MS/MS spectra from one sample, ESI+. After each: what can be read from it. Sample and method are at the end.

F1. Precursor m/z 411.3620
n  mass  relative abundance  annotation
1  67.0549  21  C5H7+
2  69.0704  25  C5H9+
3  81.0704  48  C6H9+
4  93.0702  43  C7H9+
5  95.0859  100  C7H11+
6  105.0702  25  C8H9+
7  107.0858  76  C8H11+
8  109.1014  50  C8H13+
9  119.0856  39  C9H11+
10  121.1012  59  C9H13+
11  133.1011  26  C10H13+
12  135.1169  31  C10H15+
13  147.1168  24  C11H15+
14  149.1324  33  C11H17+
15  161.1325  22  C12H17+
16  163.1479  66  C12H19+
17  175.1481  24  C13H19+
18  177.1635  23  C13H21+
19  189.1638  29  C14H21+
20  191.1792  19  C14H23+
21  203.1791  32  C15H23+
22  411.3617  88  C29H47O+ precursor
-> Level 3: related to the [M+H-H2O]+ ion of Katonic acid methyl ester, COC(=O)C1(C)CCC2(C)CCC3(C)C(=CCC4C5(C)CCC(O)C(C)(C)C5CCC43C)C2C1, with -C2H2O (-42.0106 Da). (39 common, 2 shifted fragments) That gives C29H47O+. Elutes at 474 s.

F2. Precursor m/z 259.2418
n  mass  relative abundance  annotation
1  55.0550  12  C4H7+
2  67.0548  12  C5H7+
3  69.0705  21  C5H9+
4  81.0704  26  C6H9+
5  93.0702  19  C7H9+
6  95.0858  36  C7H11+
7  97.1015  9  C7H13+
8  105.0700  13  C8H9+
9  107.0858  28  C8H11+
10  109.1013  41  C8H13+
11  119.0855  14  C9H11+
12  121.1011  31  C9H13+
13  123.1170  14  C9H15+
14  135.1165  19  C10H15+
15  147.1162  8  C11H15+
16  149.1323  21  C11H17+
17  163.1478  36  C12H19+
18  175.1479  14  C13H19+
19  177.1638  9  C13H21+
20  189.1638  16  C14H21+
21  203.1786  9
22  259.2414  100  C19H31+ precursor
-> The ion is C19H31+. Elutes at 475 s.

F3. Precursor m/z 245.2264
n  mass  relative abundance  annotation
1  55.0549  11  C4H7+
2  69.0704  12  C5H9+
3  79.0547  9  C6H7+
4  81.0704  29  C6H9+
5  83.0860  8  C6H11+
6  93.0702  23  C7H9+
7  95.0859  35  C7H11+
8  97.1015  15  C7H13+
9  105.0701  11  C8H9+
10  107.0857  32  C8H11+
11  109.1014  18  C8H13+
12  119.0857  11  C9H11+
13  121.1012  33  C9H13+
14  123.1170  18  C9H15+
15  135.1167  16  C10H15+
16  137.1323  11  C10H17+
17  147.1166  9  C11H15+
18  149.1324  40  C11H17+
19  161.1324  10  C12H17+
20  175.1481  16  C13H19+
21  189.1637  11  C14H21+
22  245.2260  100  C18H29+ precursor
-> The ion is C18H29+. Elutes at 477 s.

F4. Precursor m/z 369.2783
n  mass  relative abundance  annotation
1  67.0550  10  C5H7+
2  69.0703  12  C5H9+
3  81.0701  15  C6H9+
4  83.0863  9  C6H11+
5  91.0543  9  C7H7+
6  93.0702  33  C7H9+
7  95.0858  15  C7H11+
8  105.0701  14  C8H9+
9  107.0492  9  C7H7O+
10  107.0860  28  C8H11+
11  109.1010  15  C8H13+
12  117.0697  20  C9H9+
13  119.0854  14  C9H11+
14  121.1012  13  C9H13+
15  131.0854  36  C10H11+
16  133.1010  16  C10H13+
17  135.1175  11  C10H15+
18  145.1008  74  C11H13+
19  159.1157  15
20  196.7834  9
21  201.1638  100  C15H21+
22  323.1531  12
-> The ion is C25H37O2+. Elutes at 478 s.

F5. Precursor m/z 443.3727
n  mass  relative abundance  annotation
1  55.0550  55  C4H7+
2  57.0706  31  C4H9+
3  67.0548  42  C5H7+
4  69.0704  100  C5H9+
5  79.0548  14  C6H7+
6  81.0704  76  C6H9+
7  83.0858  53  C6H11+
8  93.0702  40  C7H9+
9  95.0859  67  C7H11+
10  97.1015  25  C7H13+
11  107.0856  41  C8H11+
12  109.1014  29  C8H13+
13  119.0854  12  C9H11+
14  121.1012  50  C9H13+
15  133.1012  25  C10H13+
16  135.1169  32  C10H15+
17  163.1478  33  C12H19+
18  181.1582  26  C12H21O+
19  191.1790  31  C14H23+
20  209.1897  25  C14H25O+
21  389.3383  12
22  407.3525  61  C26H47O3+
-> Ion formula probably C26H51O5+. Elutes at 480 s.

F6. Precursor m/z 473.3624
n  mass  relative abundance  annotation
1  67.0548  8
2  69.0705  7
3  79.0548  7
4  81.0701  12  C6H9+
5  93.0702  25  C7H9+
6  95.0857  13  C7H11+
7  107.0857  32  C8H11+
8  109.1013  20  C8H13+
9  121.1013  46  C9H13+
10  123.1168  24  C9H15+
11  125.0960  7  C8H13O+
12  135.1171  10  C10H15+
13  149.0963  11  C10H13O+
14  149.1323  54  C11H17+
15  167.1067  26  C10H15O2+
16  177.0901  9
17  195.1013  22  C11H15O3+
18  205.1949  20  C15H25+
19  251.1637  66  C15H23O3+
20  275.1636  9
21  455.3512  100  C30H47O3+
22  473.3602  26  C30H49O4+ precursor
-> Level 3: related to the [M+H-H2O]+ ion of Asiatic Acid, CC1CCC2(C(=O)O)CCC3(C)C(=CCC4C5(C)CC(O)C(O)C(C)(CO)C5CCC43C)C2C1C, with +H2 (+2.0157 Da). 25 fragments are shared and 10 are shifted. Ion formula C30H49O4+. Probably two more hydrogens (a reduced form); the site is not known. The link is tentative. Elutes at 481 s.

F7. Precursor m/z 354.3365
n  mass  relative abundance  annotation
1  55.0550  61  C4H7+
2  57.0706  43  C4H9+
3  67.0548  49  C5H7+
4  69.0704  100  C5H9+
5  71.0860  45  C5H11+
6  79.0549  23  C6H7+
7  81.0703  92  C6H9+
8  83.0859  72  C6H11+
9  85.1017  12  C6H13+
10  93.0702  27  C7H9+
11  95.0859  70  C7H11+
12  97.1015  75  C7H13+
13  109.1014  34  C8H13+
14  111.1171  37  C8H15+
15  121.1010  11  C9H13+
16  123.1171  11  C9H15+
17  135.1168  11  C10H15+
18  147.1172  13  C11H15+
19  301.2893  22  C22H37+
20  319.2986  42
21  336.3254  25  C22H42NO+
22  354.3363  27  C22H44NO2+ precursor
-> The ion is C22H44NO2+. Elutes at 481 s.

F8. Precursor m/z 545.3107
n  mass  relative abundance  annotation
1  71.0497  10  C4H7O+
2  83.0496  19  C5H7O+
3  101.0599  5  C5H9O2+
4  107.0494  73  C7H7O+
5  147.0801  15  C10H11O+
6  149.0596  22  C9H9O2+
7  159.0805  6  C11H11O+
8  161.0809  7  C7H13O4+
9  163.1115  100  C11H15O+
10  191.1043  5
11  267.1221  63  C14H19O5+
12  323.1847  50  C18H27O5+
13  415.1746  19  C23H27O7+
14  471.2366  12  C27H35O7+
15  527.2998  12  C31H43O7+
-> The ion is C31H45O8+. Likely class: Benzene and substituted derivatives. Elutes at 482 s.

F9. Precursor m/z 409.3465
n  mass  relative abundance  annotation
1  81.0704  50  C6H9+
2  93.0702  40  C7H9+
3  95.0858  89  C7H11+
4  105.0702  37  C8H9+
5  107.0857  74  C8H11+
6  109.1014  52  C8H13+
7  119.0855  57  C9H11+
8  121.1012  52  C9H13+
9  133.1012  42  C10H13+
10  135.0805  26  C9H11O+
11  135.1168  30  C10H15+
12  147.1167  31  C11H15+
13  149.1322  30  C11H17+
14  161.1326  24  C12H17+
15  163.1118  24  C11H15O+
16  163.1481  30  C12H19+
17  175.1479  37  C13H19+
18  187.1477  26  C14H19+
19  189.1632  26  C14H21+
20  203.1792  59  C15H23+
21  205.1585  34  C14H21O+
22  409.3463  100  C29H45O+ precursor
-> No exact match. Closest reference: Dipterocarpol, CC(C)=CCCC(C)(O)C1CCC2(C)C1CCC1C3(C)CCC(=O)C(C)(C)C3CCC12C ([M+H-H2O]+ 425.3778), shifted by -16.0313 (-CH4). 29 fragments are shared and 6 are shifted. Ion formula C29H45O+. The formula is firmer than the structure. Elutes at 484 s.

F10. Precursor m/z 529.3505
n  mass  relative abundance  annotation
1  106.0393  5
2  148.0860  5
3  149.0935  7  C8H14NaO+
4  161.0934  8  C9H14NaO+
5  163.1096  8  C9H16NaO+
6  177.0882  5  C9H14NaO2+
7  191.1041  100  C10H16NaO2+
8  192.1111  6
9  193.1195  5  C10H18NaO2+
10  207.1000  6  C10H16NaO3+
11  209.1147  10  C10H18NaO3+
12  361.2352  21  C20H34NaO4+
13  529.3472  18  C30H50NaO6+ precursor
-> Likely formula C30H50O6 ([M+Na]+, ion C30H50NaO6+). Likely class: Prenol lipids. Elutes at 486 s.

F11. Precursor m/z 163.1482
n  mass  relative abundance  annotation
1  67.0548  8  C5H7+
2  69.0705  22  C5H9+
3  70.9307  8
4  79.0548  14  C6H7+
5  81.0703  30  C6H9+
6  91.0546  10  C7H7+
7  93.0703  45  C7H9+
8  95.0859  25  C7H11+
9  105.0337  15
10  105.0700  4  C8H9+
11  107.0858  86  C8H11+
12  119.0856  4  C9H11+
13  121.1012  34  C9H13+
14  135.1164  14  C10H15+
15  145.1009  4
16  163.1479  100  C12H19+ precursor
-> The ion is C12H19+. May be an in-source fragment of F9. Elutes at 487 s.

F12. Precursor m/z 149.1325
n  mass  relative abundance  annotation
1  54.8970  7
2  59.9049  7
3  65.0392  31  C5H5+
4  69.0704  8  C5H9+
5  79.0547  51  C6H7+
6  81.0703  32  C6H9+
7  91.0548  9  C7H7+
8  93.0702  100  C7H9+
9  105.0336  82
10  107.0494  8
11  107.0857  71  C8H11+
12  108.0558  12
13  113.9242  8
14  121.0285  67
15  121.0396  12
16  121.0646  11
17  121.1010  45  C9H13+
18  133.0647  8
19  149.1320  64  C11H17+ precursor
-> The ion is C11H17+. Elutes at 487 s.

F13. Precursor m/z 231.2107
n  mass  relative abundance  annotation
1  55.0549  6  C4H7+
2  67.0549  14  C5H7+
3  69.0705  9  C5H9+
4  79.0547  5  C6H7+
5  81.0703  19  C6H9+
6  91.0546  7  C7H7+
7  93.0703  14  C7H9+
8  95.0859  45  C7H11+
9  105.0703  10  C8H9+
10  107.0859  18  C8H11+
11  109.1013  24  C8H13+
12  119.0856  8  C9H11+
13  121.1014  23  C9H13+
14  123.1169  21  C9H15+
15  133.1010  12  C10H13+
16  135.1168  25  C10H15+
17  147.1164  11  C11H15+
18  149.1322  13  C11H17+
19  161.1321  12  C12H17+
20  175.1482  12  C13H19+
21  189.1642  10  C14H21+
22  231.2104  100  C17H27+ precursor
-> The ion is C17H27+. Elutes at 492 s.
Candidates for C17H28O [M+H-H2O]+, with the chance of each: OC1(C2CCC3CCCCC3C2)C2CCCCC21, p=11%; 8-(cyclohepten-1-yl)spiro[4.5]decan-8-ol, OC1(C2=CCCCCC2)CCC2(CCCC2)CC1, p=5%; di(cycloocten-1-yl)methanol, OC(C1=CCCCCCC1)C1=CCCCCCC1, p=4%; something else, p=80%

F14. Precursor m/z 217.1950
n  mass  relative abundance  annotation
1  55.0548  8  C4H7+
2  67.0548  17  C5H7+
3  69.0703  11  C5H9+
4  80.9484  14
5  81.0703  15  C6H9+
6  91.0546  8  C7H7+
7  93.0701  19  C7H9+
8  95.0858  28  C7H11+
9  105.0701  27  C8H9+
10  107.0858  22  C8H11+
11  109.1015  32  C8H13+
12  119.0855  35  C9H11+
13  121.1011  21  C9H13+
14  123.1166  9  C9H15+
15  133.1012  25  C10H13+
16  135.1166  7  C10H15+
17  147.1168  30  C11H15+
18  159.1167  4  C12H15+
19  161.1326  26  C12H17+
20  175.1486  13  C13H19+
21  199.1481  4
22  217.1948  100  C16H25+ precursor
-> The ion is C16H25+. Elutes at 493 s.

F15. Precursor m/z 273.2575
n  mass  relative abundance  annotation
1  67.0548  19  C5H7+
2  69.0704  40  C5H9+
3  69.8873  14
4  81.0704  50  C6H9+
5  83.0860  13  C6H11+
6  93.0702  33  C7H9+
7  95.0858  53  C7H11+
8  105.0701  13  C8H9+
9  107.0858  54  C8H11+
10  109.1014  49  C8H13+
11  119.0858  15  C9H11+
12  121.1012  38  C9H13+
13  123.1168  20  C9H15+
14  135.1169  21  C10H15+
15  149.1322  48  C11H17+
16  161.1322  13  C12H17+
17  163.1480  100  C12H19+
18  177.1636  18  C13H21+
19  191.1788  16  C14H23+
20  203.1786  14
21  217.1953  18  C16H25+
22  273.2567  82  C20H33+ precursor
-> The ion is C20H33+. Elutes at 494 s.

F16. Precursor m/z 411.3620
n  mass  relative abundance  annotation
1  67.0547  21  C5H7+
2  69.0705  36  C5H9+
3  81.0703  56  C6H9+
4  93.0702  51  C7H9+
5  95.0859  100  C7H11+
6  105.0701  30  C8H9+
7  107.0856  55  C8H11+
8  109.1014  43  C8H13+
9  119.0856  33  C9H11+
10  121.1012  42  C9H13+
11  133.1011  23  C10H13+
12  135.1166  31  C10H15+
13  147.1169  18  C11H15+
14  149.1323  22  C11H17+
15  161.1320  19  C12H17+
16  163.1479  37  C12H19+
17  175.1479  25  C13H19+
18  189.1638  31  C14H21+
19  203.1788  36  C15H23+
20  207.1742  20  C14H23O+
21  393.3527  24  C29H45+
22  411.3661  44  C29H47O+ precursor
-> The ion is C29H47O+. Elutes at 495 s.

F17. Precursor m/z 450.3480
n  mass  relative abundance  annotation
1  57.0706  7  C4H9+
2  92.0499  8  C6H6N+
3  94.0655  38  C6H8N+
4  119.0604  56  C7H7N2+
5  195.0916  45  C13H11N2+
6  212.1180  100  C13H14N3+
7  256.2635  5  C16H34NO+
8  450.3474  99  C29H44N3O+ precursor
-> Likely formula C29H43N3O ([M+H]+, ion C29H44N3O+). Likely class: Benzene and substituted derivatives. Elutes at 498 s.
Candidates for C29H43N3O [M+H]+, with the chance of each: CCCCCCCCCCCCCCCC(=O)NC(=Nc1ccccc1)Nc1ccccc1 (in silico), p=22%; something else, p=78%

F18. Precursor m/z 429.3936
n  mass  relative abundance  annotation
1  55.0549  85  C4H7+
2  57.0705  37  C4H9+
3  67.0548  28  C5H7+
4  69.0704  93  C5H9+
5  73.0475  12
6  79.0544  19  C6H7+
7  81.0704  57  C6H9+
8  83.0860  89  C6H11+
9  91.0578  12
10  93.0703  53  C7H9+
11  95.0858  56  C7H11+
12  97.0652  13  C6H9O+
13  97.1016  63  C7H13+
14  107.0857  56  C8H11+
15  109.1015  20  C8H13+
16  111.1169  28  C8H15+
17  121.1013  36  C9H13+
18  135.1167  22  C10H15+
19  163.1481  100  C12H19+
20  181.1585  95  C12H21O+
21  199.1692  67  C12H23O2+
22  359.0284  27
-> Likely formula C26H52O4 ([M+H]+, ion C26H53O4+). Likely class: Fatty Acyls. Elutes at 500 s.

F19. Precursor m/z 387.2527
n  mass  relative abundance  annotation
1  57.0706  2  C4H9+
2  67.0547  2  C5H7+
3  81.0704  10  C6H9+
4  93.0702  4  C7H9+
5  95.0856  5  C7H11+
6  105.0700  5  C8H9+
7  107.0855  6  C8H11+
8  109.1012  9  C8H13+
9  121.1015  3  C9H13+
10  123.1169  5  C9H15+
11  133.1014  4  C10H13+
12  135.0805  16  C9H11O+
13  135.1170  2  C10H15+
14  149.0598  3  C9H9O2+
15  159.1166  4  C12H15+
16  161.0959  2  C11H13O+
17  177.0901  2
18  191.1064  3  C12H15O2+
19  233.1168  37  C14H17O3+
20  251.1272  43  C14H19O4+
21  369.2396  3
22  387.2522  100  C24H35O4+ precursor
-> The ion is C24H35O4+. Elutes at 500 s.

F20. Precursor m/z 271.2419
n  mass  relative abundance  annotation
1  67.0547  10  C5H7+
2  69.0704  10  C5H9+
3  81.0703  22  C6H9+
4  93.0703  16  C7H9+
5  95.0859  25  C7H11+
6  105.0701  16  C8H9+
7  107.0859  17  C8H11+
8  109.1013  30  C8H13+
9  119.0857  13  C9H11+
10  121.1012  12  C9H13+
11  131.0853  8  C10H11+
12  133.1014  11  C10H13+
13  145.1012  11  C11H13+
14  147.1162  13  C11H15+
15  149.1324  22  C11H17+
16  161.1324  10  C12H17+
17  163.1478  9  C12H19+
18  175.1483  14  C13H19+
19  189.1638  9  C14H21+
20  201.1636  8  C15H21+
21  215.1786  10
22  271.2414  100  C20H31+ precursor
-> The ion is C20H31+. Elutes at 501 s.

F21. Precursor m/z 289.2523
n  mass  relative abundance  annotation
1  69.0705  30  C5H9+
2  81.0703  70  C6H9+
3  90.9771  48
4  93.0702  35  C7H9+
5  95.0860  100  C7H11+
6  105.0704  27  C8H9+
7  107.0856  51  C8H11+
8  109.1013  41  C8H13+
9  119.0857  35  C9H11+
10  121.1013  46  C9H13+
11  123.1173  33  C9H15+
12  135.1168  25  C10H15+
13  137.1325  26  C10H17+
14  147.1168  26  C11H15+
15  149.1324  31  C11H17+
16  163.1476  21  C12H19+
17  175.1481  29  C13H19+
18  191.1794  30  C14H23+
19  220.9341  28
20  245.2261  67  C18H29+
21  271.2419  93  C20H31+
22  289.2520  90  C20H33O+ precursor
-> The ion is C20H33O+. Elutes at 501 s.

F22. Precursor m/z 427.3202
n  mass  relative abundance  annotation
1  55.0550  25  C4H7+
2  57.0705  17  C4H9+
3  67.0549  19  C5H7+
4  69.0705  100  C5H9+
5  79.0547  15  C6H7+
6  81.0703  65  C6H9+
7  83.0859  39  C6H11+
8  93.0703  27  C7H9+
9  95.0860  44  C7H11+
10  105.0701  17  C8H9+
11  107.0854  30  C8H11+
12  109.1011  36  C8H13+
13  119.0856  20  C9H11+
14  121.1014  25  C9H13+
15  123.1172  18  C9H15+
16  133.1014  17  C10H13+
17  145.1014  14  C11H13+
18  149.1322  16  C11H17+
19  165.0912  19  C10H13O2+
20  167.0338  62
21  191.1062  16  C12H15O2+
22  409.3073  17
-> The ion is C28H43O3+. Likely class: Steroids and steroid derivatives. Elutes at 502 s.

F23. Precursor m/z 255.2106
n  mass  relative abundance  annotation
1  55.0549  8  C4H7+
2  57.0706  6  C4H9+
3  67.0549  19  C5H7+
4  69.0705  10  C5H9+
5  81.0704  17  C6H9+
6  83.0859  7  C6H11+
7  93.0702  6  C7H9+
8  95.0858  7  C7H11+
9  109.1013  20  C8H13+
10  123.1166  17  C9H15+
11  131.0854  40  C10H11+
12  133.1009  6  C10H13+
13  143.0849  9  C11H11+
14  147.1166  21  C11H15+
15  149.1312  6
16  159.1164  17  C12H15+
17  171.1167  10  C13H15+
18  173.1322  56  C13H17+
19  185.1324  21  C14H17+
20  195.1380  7
21  199.1476  9  C15H19+
22  255.2103  100  C19H27+ precursor
-> The ion is C19H27+. Elutes at 502 s.
Candidates for C19H28O [M+H-H2O]+, with the chance of each: CC(C)c1ccc2c(c1)C(O)C1C(C)(C)CCCC21C, p=8%; 18-Norabieta-8,11,13-trien-4-ol, CC(C)c1ccc2c(c1)CCC1C(C)(O)CCCC21C, p=4%; something else, p=88%

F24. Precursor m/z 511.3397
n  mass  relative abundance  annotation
1  50.9918  2
2  55.0330  2
3  67.0547  2  C5H7+
4  74.9026  2
5  93.0698  2  C7H9+
6  161.0934  7  C9H14NaO+
7  174.1011  4
8  191.1042  30  C10H16NaO2+
9  193.1199  2  C10H18NaO2+
10  207.0977  2
11  343.2237  13  C20H32NaO3+
12  359.2171  3
13  373.2357  4  C21H34NaO4+
14  472.7542  2
15  511.3383  100  C30H48NaO5+ precursor
-> Likely formula C30H48O5 ([M+Na]+, ion C30H48NaO5+). Elutes at 507 s.

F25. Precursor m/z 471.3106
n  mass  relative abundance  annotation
1  57.0706  14  C4H9+
2  67.0548  13  C5H7+
3  69.0704  16  C5H9+
4  81.0703  21  C6H9+
5  93.0702  17  C7H9+
6  95.0859  24  C7H11+
7  105.0701  13  C8H9+
8  107.0858  17  C8H11+
9  109.1013  14  C8H13+
10  119.0855  15  C9H11+
11  121.1012  15  C9H13+
12  133.1012  12  C10H13+
13  147.1168  14  C11H15+
14  149.0597  16  C9H9O2+
15  195.0649  13  C10H11O4+
16  203.1791  17  C15H23+
17  233.0810  19  C13H13O4+
18  233.1167  35  C14H17O3+
19  251.0910  34  C13H15O5+
20  251.1273  100  C14H19O4+
21  435.3824  13
22  471.3094  22  C29H43O5+ precursor
-> The ion is C29H43O5+. Elutes at 512 s.

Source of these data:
MS platform: Q Exactive Plus
Study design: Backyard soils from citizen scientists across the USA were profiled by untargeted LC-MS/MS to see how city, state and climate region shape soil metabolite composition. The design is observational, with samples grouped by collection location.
State: CA
Setting: city: Ladera Ranch
Material: backyard soil
Method: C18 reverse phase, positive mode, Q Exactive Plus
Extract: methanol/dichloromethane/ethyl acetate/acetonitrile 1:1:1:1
Title: Universtiy of Oklahoma USA soils 2019
